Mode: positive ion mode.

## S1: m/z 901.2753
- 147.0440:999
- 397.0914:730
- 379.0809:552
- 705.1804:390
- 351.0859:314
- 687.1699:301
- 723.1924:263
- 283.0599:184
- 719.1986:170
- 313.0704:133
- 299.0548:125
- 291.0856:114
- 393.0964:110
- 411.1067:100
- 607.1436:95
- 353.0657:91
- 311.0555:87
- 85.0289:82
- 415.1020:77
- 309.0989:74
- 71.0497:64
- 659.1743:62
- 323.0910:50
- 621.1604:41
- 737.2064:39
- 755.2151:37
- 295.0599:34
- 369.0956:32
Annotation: Fragment formulas: 397.0914 C21H17O8+, 379.0809 C21H15O7+, 147.0440 C9H7O2+. C43H49O21+; most likely C43H48O21 as [M+H]+. No structure assigned. Elutes at 313 s.

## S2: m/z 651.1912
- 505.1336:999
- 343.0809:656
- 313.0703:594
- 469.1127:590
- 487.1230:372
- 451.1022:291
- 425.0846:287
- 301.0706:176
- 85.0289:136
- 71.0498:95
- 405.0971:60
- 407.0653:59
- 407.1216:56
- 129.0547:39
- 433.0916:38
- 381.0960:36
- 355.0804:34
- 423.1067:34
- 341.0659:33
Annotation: Peaks explained: 505.1336 C24H25O12+, 487.1230 C24H23O11+, 469.1127 C24H21O10+, 343.0809 C18H15O7+, 313.0703 C17H13O6+, 301.0706 C16H13O6+. C30H35O16+; most likely C30H34O16 as [M+H]+. No structure assigned. Class: Flavonoids. Elutes at 316 s.

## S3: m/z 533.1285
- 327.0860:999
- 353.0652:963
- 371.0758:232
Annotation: Ion formula C25H25O13+; adduct and structure open. Elutes at 317 s.

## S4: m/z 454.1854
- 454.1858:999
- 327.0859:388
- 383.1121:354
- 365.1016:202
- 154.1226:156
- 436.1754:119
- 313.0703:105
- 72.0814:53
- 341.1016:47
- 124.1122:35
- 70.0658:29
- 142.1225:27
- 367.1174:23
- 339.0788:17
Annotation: Level 4: C25H27NO7 | [M+H]+. Elutes at 318 s.

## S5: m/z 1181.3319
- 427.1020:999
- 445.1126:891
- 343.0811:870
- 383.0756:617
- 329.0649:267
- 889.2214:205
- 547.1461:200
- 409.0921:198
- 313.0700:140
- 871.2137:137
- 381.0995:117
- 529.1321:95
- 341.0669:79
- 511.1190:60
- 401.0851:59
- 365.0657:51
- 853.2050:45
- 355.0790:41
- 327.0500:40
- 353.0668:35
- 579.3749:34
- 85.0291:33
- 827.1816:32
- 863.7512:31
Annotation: Ion formula C56H61O28+; adduct and structure open. Class: Flavonoids. Elutes at 319 s.
Ranked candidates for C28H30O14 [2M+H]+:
- 0.10 COc1cc(-c2cc(=O)c3c(O)c(C4OC(C)C(O)C(=O)C4OC4OC(C)C(O)C(O)C4O)c(O)cc3o2)ccc1O (in silico)
- 0.90 not listed

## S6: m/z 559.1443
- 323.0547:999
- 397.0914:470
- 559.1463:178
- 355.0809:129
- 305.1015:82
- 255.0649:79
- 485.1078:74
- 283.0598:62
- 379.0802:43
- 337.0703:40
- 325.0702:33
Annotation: Ion formula C27H27O13+; adduct and structure open. Elutes at 322 s.

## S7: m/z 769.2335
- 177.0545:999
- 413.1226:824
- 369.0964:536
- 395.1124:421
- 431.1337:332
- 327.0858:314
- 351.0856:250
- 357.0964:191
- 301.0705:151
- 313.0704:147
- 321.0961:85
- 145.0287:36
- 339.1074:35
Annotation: C38H41O17+; most likely C38H40O17 as [M+H]+. No structure assigned. Class: Flavonoids. Elutes at 324 s.

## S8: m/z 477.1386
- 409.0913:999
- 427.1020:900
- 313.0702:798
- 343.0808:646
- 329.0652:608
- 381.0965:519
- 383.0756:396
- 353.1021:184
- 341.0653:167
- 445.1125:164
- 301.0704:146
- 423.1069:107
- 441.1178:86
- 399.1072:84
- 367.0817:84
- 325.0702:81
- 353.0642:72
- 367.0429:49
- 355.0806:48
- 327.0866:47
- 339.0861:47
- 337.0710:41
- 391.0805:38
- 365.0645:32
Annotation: Ion formula C23H25O11+; adduct and structure open. Class: Flavonoids. Elutes at 327 s.

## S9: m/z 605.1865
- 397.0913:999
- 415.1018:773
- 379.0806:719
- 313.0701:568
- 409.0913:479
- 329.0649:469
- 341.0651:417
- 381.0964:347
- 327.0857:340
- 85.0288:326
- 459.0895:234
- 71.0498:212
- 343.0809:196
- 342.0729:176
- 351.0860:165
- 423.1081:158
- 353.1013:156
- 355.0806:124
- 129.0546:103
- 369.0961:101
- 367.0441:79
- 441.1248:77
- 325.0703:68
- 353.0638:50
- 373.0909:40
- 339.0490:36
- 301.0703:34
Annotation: Fragment formulas: 415.1018 C21H19O9+, 409.0913 C22H17O8+, 397.0913 C21H17O8+, 379.0806 C21H15O7+, 329.0649 C17H13O7+, 313.0701 C17H13O6+. C29H33O14+; most likely C29H32O14 as [M+H]+. No structure assigned. Elutes at 329 s.

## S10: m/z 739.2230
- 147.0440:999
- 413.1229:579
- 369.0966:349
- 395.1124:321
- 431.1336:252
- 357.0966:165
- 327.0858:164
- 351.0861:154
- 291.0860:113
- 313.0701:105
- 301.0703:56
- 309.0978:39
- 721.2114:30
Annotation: Fragments: 413.1229 C22H21O8+, 147.0440 C9H7O2+. C37H39O16+; most likely C37H38O16 as [M+H]+. No structure assigned. Class: Flavonoids. Elutes at 331 s.

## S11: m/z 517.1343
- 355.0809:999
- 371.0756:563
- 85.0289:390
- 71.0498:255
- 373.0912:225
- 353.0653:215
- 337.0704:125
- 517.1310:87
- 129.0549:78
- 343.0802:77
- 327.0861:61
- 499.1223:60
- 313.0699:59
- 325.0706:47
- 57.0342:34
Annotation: Fragments: 371.0756 C19H15O8+, 355.0809 C19H15O7+. Ion formula C25H25O12+; adduct and structure open. Elutes at 332 s.

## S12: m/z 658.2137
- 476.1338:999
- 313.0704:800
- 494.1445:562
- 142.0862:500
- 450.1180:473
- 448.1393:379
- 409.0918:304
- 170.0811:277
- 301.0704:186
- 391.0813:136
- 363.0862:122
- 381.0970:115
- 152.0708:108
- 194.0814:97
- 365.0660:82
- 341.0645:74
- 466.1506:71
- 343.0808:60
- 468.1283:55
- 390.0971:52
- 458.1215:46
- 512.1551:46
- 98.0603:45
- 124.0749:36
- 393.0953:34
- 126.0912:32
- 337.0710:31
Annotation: Peaks explained: 494.1445 C26H24NO9+, 476.1338 C26H22NO8+, 313.0704 C17H13O6+, 142.0862 C7H12NO2+. Ion formula C32H36NO14+; adduct and structure open. Elutes at 333 s.

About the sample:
Species: Senna hebecarpa
MS platform: Orbitrap Fusion
Setting: botanical garden, adult live plants
Data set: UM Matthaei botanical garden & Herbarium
Tags: Plant peptides
